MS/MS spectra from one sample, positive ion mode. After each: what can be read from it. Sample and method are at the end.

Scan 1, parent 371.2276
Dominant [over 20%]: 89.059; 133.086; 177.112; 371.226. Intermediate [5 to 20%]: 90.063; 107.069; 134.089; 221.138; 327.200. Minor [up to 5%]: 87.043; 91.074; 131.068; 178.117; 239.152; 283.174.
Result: Ion formula C16H35O9+; adduct and structure open. Class: Organooxygen compounds. It comes off at 0.6 min.
Assigned peaks: 87.043 C4H7O2+ | 89.059 C4H9O2+ | 107.069 C4H11O3+ | 133.086 C6H13O3+ | 177.112 C8H17O4+ | 221.138 C10H21O5+ | 327.200 C14H31O8+ loss of C2H4O | 371.226 C16H35O9+ (precursor)

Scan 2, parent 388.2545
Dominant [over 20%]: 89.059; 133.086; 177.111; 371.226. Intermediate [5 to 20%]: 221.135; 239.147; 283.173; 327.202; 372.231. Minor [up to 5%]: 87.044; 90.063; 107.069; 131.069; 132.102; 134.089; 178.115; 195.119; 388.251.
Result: C16H34O9, seen as [M+NH4]+; assigned to Octaethylene glycol, OCCOCCOCCOCCOCCOCCOCCOCCO. It comes off at 0.6 min.
Candidates for C16H34O9 [M+NH4]+, with the chance of each: Octaethylene glycol, OCCOCCOCCOCCOCCOCCOCCOCCO, p=0.90 | not listed, p=0.10
Assigned peaks: 89.059 C4H9O2+ (*CCOCCO) | 133.086 C6H13O3+ (*CCOCCOCCO) | 177.111 C8H17O4+ (*CCOCCOCCOCCO) | 327.202 C14H31O8+ (*OCCOCCOCCOCCOCCOCCOCCO) | 371.226 C16H35O9+ loss of NH3 | 388.251 C16H38NO9+ (precursor)

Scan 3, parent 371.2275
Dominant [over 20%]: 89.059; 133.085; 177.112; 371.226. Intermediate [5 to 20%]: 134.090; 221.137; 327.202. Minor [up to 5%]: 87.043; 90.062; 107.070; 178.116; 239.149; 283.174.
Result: Ion formula C16H35O9+; adduct and structure open. It comes off at 0.6 min.
Assigned peaks: 89.059 C4H9O2+ | 133.085 C6H13O3+ | 177.112 C8H17O4+ | 221.137 C10H21O5+ | 239.149 C10H23O6+ | 327.202 C14H31O8+ loss of C2H4O | 371.226 C16H35O9+ (precursor)

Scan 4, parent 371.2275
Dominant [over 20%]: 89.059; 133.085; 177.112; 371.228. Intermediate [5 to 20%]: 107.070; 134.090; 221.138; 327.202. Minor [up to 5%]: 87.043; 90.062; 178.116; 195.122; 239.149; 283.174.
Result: Ion formula C16H35O9+; adduct and structure open. It comes off at 0.6 min.
Assigned peaks: 89.059 C4H9O2+ | 107.070 C4H11O3+ | 133.085 C6H13O3+ | 177.112 C8H17O4+ | 221.138 C10H21O5+ | 283.174 C12H27O7+ loss of C4H8O2 | 327.202 C14H31O8+ loss of C2H4O | 371.228 C16H35O9+ (precursor)

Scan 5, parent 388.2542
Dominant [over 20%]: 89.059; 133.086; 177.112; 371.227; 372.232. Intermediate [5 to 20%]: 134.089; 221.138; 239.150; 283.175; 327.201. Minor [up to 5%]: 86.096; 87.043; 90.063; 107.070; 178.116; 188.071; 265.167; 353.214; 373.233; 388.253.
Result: C16H34O9, seen as [M+NH4]+; assigned to Octaethylene glycol, OCCOCCOCCOCCOCCOCCOCCOCCO. It comes off at 0.6 min.
Candidates for C16H34O9 [M+NH4]+, with the chance of each: Octaethylene glycol, OCCOCCOCCOCCOCCOCCOCCOCCO, p=0.90 | not listed, p=0.10
Assigned peaks: 89.059 C4H9O2+ (*CCOCCO) | 133.086 C6H13O3+ (*CCOCCOCCO) | 177.112 C8H17O4+ (*CCOCCOCCOCCO) | 283.175 C12H27O7+ (*OCCOCCOCCOCCOCCOCCO) | 327.201 C14H31O8+ (*OCCOCCOCCOCCOCCOCCOCCO) | 371.227 C16H35O9+ loss of NH3 | 388.253 C16H38NO9+ (precursor)

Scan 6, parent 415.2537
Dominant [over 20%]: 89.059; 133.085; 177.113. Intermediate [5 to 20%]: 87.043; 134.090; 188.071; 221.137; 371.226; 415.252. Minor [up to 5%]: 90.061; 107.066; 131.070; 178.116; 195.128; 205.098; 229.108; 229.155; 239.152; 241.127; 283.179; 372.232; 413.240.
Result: Level 2: Nonaethylene glycol | C18H38O10 | [M+H]+ | O(CCO)CCOCCOCCOCCOCCOCCOCCOCCO. It comes off at 0.7 min.
Assigned peaks: 87.043 C4H7O2+ | 89.059 C4H9O2+ (*CCOCCO) | 131.070 C6H11O3+ | 133.085 C6H13O3+ (*CCOCCOCCO) | 221.137 C10H21O5+ (*CCOCCOCCOCCOCCO) | 371.226 C16H35O9+ loss of C2H4O | 415.252 C18H39O10+ (precursor)

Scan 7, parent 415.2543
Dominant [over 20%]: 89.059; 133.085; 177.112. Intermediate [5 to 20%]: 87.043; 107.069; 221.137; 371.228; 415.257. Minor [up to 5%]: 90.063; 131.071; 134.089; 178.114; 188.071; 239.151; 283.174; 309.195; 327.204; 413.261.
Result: Nonaethylene glycol, C18H38O10, [M+H]+, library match (level 2). SMILES OCCOCCOCCOCCOCCOCCOCCOCCOCCO. It comes off at 0.7 min.
Assigned peaks: 87.043 C4H7O2+ | 89.059 C4H9O2+ (*CCOCCO) | 107.069 C4H11O3+ (*OCCOCCO) | 131.071 C6H11O3+ | 133.085 C6H13O3+ (*CCOCCOCCO) | 177.112 C8H17O4+ (*CCOCCOCCOCCO) | 221.137 C10H21O5+ (*CCOCCOCCOCCOCCO) | 283.174 C12H27O7+ (*OCCOCCOCCOCCOCCOCCO) | 371.228 C16H35O9+ loss of C2H4O | 415.257 C18H39O10+ (precursor)

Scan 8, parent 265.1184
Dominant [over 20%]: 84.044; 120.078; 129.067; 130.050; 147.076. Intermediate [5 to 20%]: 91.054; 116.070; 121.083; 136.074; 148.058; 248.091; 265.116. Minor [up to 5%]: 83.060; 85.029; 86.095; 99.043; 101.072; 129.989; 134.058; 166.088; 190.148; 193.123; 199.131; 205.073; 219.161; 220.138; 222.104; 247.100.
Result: [M+H]+ of C13H16N2O4. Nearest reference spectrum Phenylacetylglutamine, N=C(O)CCC(N=C(O)Cc1ccccc1)C(=O)O; the fit is partial, so an isomer is as likely. It comes off at 0.7 min.
Assigned peaks: 83.060 C4H7N2+ | 84.044 C4H6NO+ | 91.054 C7H7+ | 130.050 C5H8NO3+ | 147.076 C5H11N2O3+ | 248.091 C13H14NO4+ loss of NH3 | 265.116 C13H17N2O4+ (precursor)

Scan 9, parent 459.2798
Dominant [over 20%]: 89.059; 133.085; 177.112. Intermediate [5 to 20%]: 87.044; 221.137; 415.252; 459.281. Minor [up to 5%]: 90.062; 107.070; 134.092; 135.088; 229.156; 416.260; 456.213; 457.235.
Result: C20H42O11, [M+H]+: decaethylene glycol or an isomer (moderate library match). OCCOCCOCCOCCOCCOCCOCCOCCOCCOCCO. It comes off at 0.7 min.
Assigned peaks: 87.044 C4H7O2+ | 89.059 C4H9O2+ | 107.070 C4H11O3+ | 133.085 C6H13O3+ | 177.112 C8H17O4+ | 221.137 C10H21O5+ | 415.252 C18H39O10+ loss of C2H4O | 459.281 C20H43O11+ (precursor)

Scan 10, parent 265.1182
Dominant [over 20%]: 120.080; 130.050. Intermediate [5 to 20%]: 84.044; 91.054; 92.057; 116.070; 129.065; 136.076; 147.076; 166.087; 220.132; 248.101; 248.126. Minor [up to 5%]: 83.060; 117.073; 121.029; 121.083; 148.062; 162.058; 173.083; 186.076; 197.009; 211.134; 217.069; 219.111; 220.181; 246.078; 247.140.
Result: [M+H]+ of C13H16N2O4. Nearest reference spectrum Phenylacetylglutamine, N=C(O)CCC(N=C(O)Cc1ccccc1)C(=O)O; the fit is partial, so an isomer is as likely. It comes off at 0.7 min.
Assigned peaks: 83.060 C4H7N2+ | 84.044 C4H6NO+ | 91.054 C7H7+ | 129.065 C5H9N2O2+ | 130.050 C5H8NO3+ | 136.076 C8H10NO+ | 147.076 C5H11N2O3+

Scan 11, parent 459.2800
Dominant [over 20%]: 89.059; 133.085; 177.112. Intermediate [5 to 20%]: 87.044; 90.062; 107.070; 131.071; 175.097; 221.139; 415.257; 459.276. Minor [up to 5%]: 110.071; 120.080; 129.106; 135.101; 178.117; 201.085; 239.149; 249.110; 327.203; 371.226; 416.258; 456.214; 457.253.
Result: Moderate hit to decaethylene glycol, C(COCCOCCOCCOCCOCCO)OCCOCCOCCOCCO; C20H42O11 as [M+H]+. The formula is firmer than the structure. It comes off at 0.8 min.
Assigned peaks: 87.044 C4H7O2+ | 89.059 C4H9O2+ | 107.070 C4H11O3+ | 131.071 C6H11O3+ | 133.085 C6H13O3+ | 135.101 C6H15O3+ | 175.097 C8H15O4+ | 177.112 C8H17O4+ | 239.149 C10H23O6+ | 371.226 C16H35O9+ loss of C4H8O2 | 459.276 C20H43O11+ (precursor)

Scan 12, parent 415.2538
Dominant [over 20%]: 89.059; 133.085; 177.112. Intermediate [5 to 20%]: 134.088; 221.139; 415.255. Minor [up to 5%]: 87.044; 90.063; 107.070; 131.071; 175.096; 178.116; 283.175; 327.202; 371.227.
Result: [M+H]+, C18H38O10, C(COCCOCCO)OCCOCCOCCOCCOCCOCCO, Nonaethylene glycol [level 2]. It comes off at 0.8 min.
Assigned peaks: 87.044 C4H7O2+ | 89.059 C4H9O2+ (*CCOCCO) | 107.070 C4H11O3+ (*OCCOCCO) | 131.071 C6H11O3+ | 133.085 C6H13O3+ (*CCOCCOCCO) | 175.096 C8H15O4+ | 177.112 C8H17O4+ (*CCOCCOCCOCCO) | 221.139 C10H21O5+ (*CCOCCOCCOCCOCCO) | 283.175 C12H27O7+ (*OCCOCCOCCOCCOCCOCCO) | 371.227 C16H35O9+ loss of C2H4O | 415.255 C18H39O10+ (precursor)

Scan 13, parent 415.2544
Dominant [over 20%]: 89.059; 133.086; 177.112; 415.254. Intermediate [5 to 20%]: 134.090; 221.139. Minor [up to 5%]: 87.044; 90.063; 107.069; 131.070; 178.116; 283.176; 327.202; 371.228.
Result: Putatively Nonaethylene glycol (C18H38O10, [M+H]+): C(COCCO)OCCOCCOCCOCCOCCOCCOCCO. It comes off at 0.8 min.
Assigned peaks: 87.044 C4H7O2+ | 89.059 C4H9O2+ (*CCOCCO) | 107.069 C4H11O3+ (*OCCOCCO) | 131.070 C6H11O3+ | 133.086 C6H13O3+ (*CCOCCOCCO) | 177.112 C8H17O4+ (*CCOCCOCCOCCO) | 221.139 C10H21O5+ (*CCOCCOCCOCCOCCO) | 327.202 C14H31O8+ (*OCCOCCOCCOCCOCCOCCOCCO) | 371.228 C16H35O9+ loss of C2H4O | 415.254 C18H39O10+ (precursor)

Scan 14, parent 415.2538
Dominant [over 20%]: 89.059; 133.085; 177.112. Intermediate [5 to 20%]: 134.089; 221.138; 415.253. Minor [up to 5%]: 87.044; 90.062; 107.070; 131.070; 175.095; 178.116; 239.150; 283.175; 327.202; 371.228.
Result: Putatively Nonaethylene glycol (C18H38O10, [M+H]+): C(COCCO)OCCOCCOCCOCCOCCOCCOCCO. It comes off at 0.8 min.
Assigned peaks: 87.044 C4H7O2+ | 89.059 C4H9O2+ (*CCOCCO) | 107.070 C4H11O3+ (*OCCOCCO) | 131.070 C6H11O3+ | 133.085 C6H13O3+ (*CCOCCOCCO) | 175.095 C8H15O4+ | 177.112 C8H17O4+ (*CCOCCOCCOCCO) | 221.138 C10H21O5+ (*CCOCCOCCOCCOCCO) | 283.175 C12H27O7+ (*OCCOCCOCCOCCOCCOCCO) | 327.202 C14H31O8+ (*OCCOCCOCCOCCOCCOCCOCCO) | 371.228 C16H35O9+ loss of C2H4O | 415.253 C18H39O10+ (precursor)

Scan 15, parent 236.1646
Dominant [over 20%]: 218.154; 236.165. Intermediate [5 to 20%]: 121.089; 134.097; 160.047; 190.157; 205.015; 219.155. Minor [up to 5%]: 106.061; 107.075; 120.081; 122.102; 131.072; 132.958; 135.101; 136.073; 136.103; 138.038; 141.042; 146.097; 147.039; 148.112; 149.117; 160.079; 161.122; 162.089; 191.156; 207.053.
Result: Ion formula C14H22NO2+; adduct and structure open. It comes off at 0.8 min.
Assigned peaks: 120.081 C8H10N+ | 121.089 C8H11N+• | 134.097 C9H12N+ | 148.112 C10H14N+ loss of C4H8O2 | 218.154 C14H20NO+ loss of H2O | 236.165 C14H22NO2+ (precursor)

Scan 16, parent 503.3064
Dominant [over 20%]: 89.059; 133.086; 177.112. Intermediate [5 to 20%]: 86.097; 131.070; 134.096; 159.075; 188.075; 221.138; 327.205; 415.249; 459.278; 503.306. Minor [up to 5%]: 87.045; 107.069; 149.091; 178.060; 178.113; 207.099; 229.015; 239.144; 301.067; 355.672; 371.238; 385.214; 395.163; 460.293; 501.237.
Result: Level 3: C22H46O12 | [M+H]+ | undecaethylene glycol or isomer | OCCOCCOCCOCCOCCOCCOCCOCCOCCOCCOCCO. It comes off at 0.9 min.
Assigned peaks: 89.059 C4H9O2+ | 107.069 C4H11O3+ | 131.070 C6H11O3+ | 133.086 C6H13O3+ | 177.112 C8H17O4+ | 221.138 C10H21O5+ | 503.306 C22H47O12+ (precursor)

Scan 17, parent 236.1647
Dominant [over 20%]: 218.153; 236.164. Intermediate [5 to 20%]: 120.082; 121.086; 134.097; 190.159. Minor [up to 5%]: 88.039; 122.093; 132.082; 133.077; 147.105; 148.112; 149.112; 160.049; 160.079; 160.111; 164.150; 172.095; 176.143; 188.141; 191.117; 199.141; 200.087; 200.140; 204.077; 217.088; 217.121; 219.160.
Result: Ion formula C14H22NO2+; adduct and structure open. It comes off at 0.9 min.
Assigned peaks: 148.112 C10H14N+ loss of C4H8O2 | 160.111 C11H14N+ loss of C3H8O2 | 176.143 C12H18N+ loss of C2H4O2 | 190.159 C13H20N+ loss of CH2O2 | 218.153 C14H20NO+ loss of H2O | 236.164 C14H22NO2+ (precursor)

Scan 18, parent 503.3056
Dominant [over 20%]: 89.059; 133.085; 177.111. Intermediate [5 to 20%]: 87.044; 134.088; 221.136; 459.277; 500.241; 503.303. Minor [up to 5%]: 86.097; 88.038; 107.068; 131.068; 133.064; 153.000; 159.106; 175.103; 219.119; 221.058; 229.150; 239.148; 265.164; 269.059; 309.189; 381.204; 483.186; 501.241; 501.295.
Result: Level 3: C22H46O12 | [M+H]+ | undecaethylene glycol or isomer | OCCOCCOCCOCCOCCOCCOCCOCCOCCOCCOCCO. It comes off at 0.9 min.
Assigned peaks: 87.044 C4H7O2+ | 89.059 C4H9O2+ | 133.085 C6H13O3+ | 177.111 C8H17O4+ | 239.148 C10H23O6+ | 265.164 C12H25O6+ | 503.303 C22H47O12+ (precursor)

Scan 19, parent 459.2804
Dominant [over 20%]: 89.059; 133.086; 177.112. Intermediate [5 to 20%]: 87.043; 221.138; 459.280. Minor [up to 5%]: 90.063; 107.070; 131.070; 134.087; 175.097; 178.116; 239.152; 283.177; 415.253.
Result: Formula C20H42O11, ion [M+H]+. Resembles decaethylene glycol (OCCOCCOCCOCCOCCOCCOCCOCCOCCOCCO) but not peak for peak; possibly an isomer. It comes off at 0.9 min.
Assigned peaks: 87.043 C4H7O2+ | 89.059 C4H9O2+ | 107.070 C4H11O3+ | 131.070 C6H11O3+ | 133.086 C6H13O3+ | 175.097 C8H15O4+ | 177.112 C8H17O4+ | 221.138 C10H21O5+ | 415.253 C18H39O10+ loss of C2H4O | 459.280 C20H43O11+ (precursor)

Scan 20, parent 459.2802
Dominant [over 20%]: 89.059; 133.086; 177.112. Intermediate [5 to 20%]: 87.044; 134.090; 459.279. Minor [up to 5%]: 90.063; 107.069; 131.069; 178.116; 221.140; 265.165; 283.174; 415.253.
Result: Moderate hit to decaethylene glycol, OCCOCCOCCOCCOCCOCCOCCOCCOCCOCCO; C20H42O11 as [M+H]+. The formula is firmer than the structure. It comes off at 0.9 min.
Assigned peaks: 87.044 C4H7O2+ | 89.059 C4H9O2+ | 131.069 C6H11O3+ | 133.086 C6H13O3+ | 177.112 C8H17O4+ | 265.165 C12H25O6+ | 283.174 C12H27O7+ | 415.253 C18H39O10+ loss of C2H4O | 459.279 C20H43O11+ (precursor)

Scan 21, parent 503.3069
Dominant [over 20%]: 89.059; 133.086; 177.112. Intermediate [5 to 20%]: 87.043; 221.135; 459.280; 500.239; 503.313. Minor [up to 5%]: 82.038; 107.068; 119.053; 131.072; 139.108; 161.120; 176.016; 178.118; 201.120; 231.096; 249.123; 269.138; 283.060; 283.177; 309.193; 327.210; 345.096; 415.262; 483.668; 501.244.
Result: C22H46O12, seen as [M+H]+; assigned to undecaethylene glycol, OCCOCCOCCOCCOCCOCCOCCOCCOCCOCCOCCO. Class: Organooxygen compounds. It comes off at 0.9 min.
Candidates for C22H46O12 [M+H]+, with the chance of each: undecaethylene glycol, OCCOCCOCCOCCOCCOCCOCCOCCOCCOCCOCCO, p=0.93 | not listed, p=0.07
Assigned peaks: 87.043 C4H7O2+ | 89.059 C4H9O2+ (*CCOCCO) | 133.086 C6H13O3+ (*CCOCCOCCO) | 177.112 C8H17O4+ (*CCOCCOCCOCCO) | 459.280 C20H43O11+ loss of C2H4O

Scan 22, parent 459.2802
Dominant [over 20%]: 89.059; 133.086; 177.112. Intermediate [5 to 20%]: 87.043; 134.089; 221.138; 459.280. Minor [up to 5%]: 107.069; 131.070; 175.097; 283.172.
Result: C20H42O11, [M+H]+: decaethylene glycol or an isomer (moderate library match). OCCOCCOCCOCCOCCOCCOCCOCCOCCOCCO. It comes off at 1.0 min.
Assigned peaks: 87.043 C4H7O2+ | 89.059 C4H9O2+ | 107.069 C4H11O3+ | 131.070 C6H11O3+ | 133.086 C6H13O3+ | 177.112 C8H17O4+ | 221.138 C10H21O5+ | 459.280 C20H43O11+ (precursor)

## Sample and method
Species: Homo sapiens
Acquired on: maXis
Treatment: diet with more than 30 types of plants
Method: maXis QTOF LC-MS
Data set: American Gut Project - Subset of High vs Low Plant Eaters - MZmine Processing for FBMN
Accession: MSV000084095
